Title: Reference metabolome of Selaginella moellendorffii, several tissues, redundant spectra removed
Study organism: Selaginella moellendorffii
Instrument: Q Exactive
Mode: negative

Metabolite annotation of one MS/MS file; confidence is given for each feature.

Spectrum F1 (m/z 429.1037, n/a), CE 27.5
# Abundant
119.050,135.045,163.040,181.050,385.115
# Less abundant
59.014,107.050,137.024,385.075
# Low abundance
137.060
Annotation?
Fragments: 385.115 C17H21O10-, 181.050 C9H9O4-, 119.050 C8H7O-. Ion C18H21O12-, likely [M-H]- of C18H22O12; structure open.

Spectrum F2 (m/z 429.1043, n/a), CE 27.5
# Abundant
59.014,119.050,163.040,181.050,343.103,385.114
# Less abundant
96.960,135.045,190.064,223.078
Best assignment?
Main product ions: 181.050 C9H9O4-, 163.040 C9H7O3-, 119.050 C8H7O-. Ion C18H21O12-, likely [M-H]- of C18H22O12; structure open.

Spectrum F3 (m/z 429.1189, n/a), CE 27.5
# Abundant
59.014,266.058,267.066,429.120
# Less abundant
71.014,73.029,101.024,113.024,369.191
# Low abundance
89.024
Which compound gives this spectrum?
Ion C22H21O9-, likely [M-H]- of C22H22O9; structure open.
Chance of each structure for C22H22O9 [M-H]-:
  Cc1ccc(-c2cc(=O)c3c(O)cc(OC4OC(CO)C(O)C(O)C4O)cc3o2)cc1: 0.35
  Cc1ccc(-c2coc3cc(OC4OC(CO)C(O)C(O)C4O)cc(O)c3c2=O)cc1: 0.10
  something else: 0.55
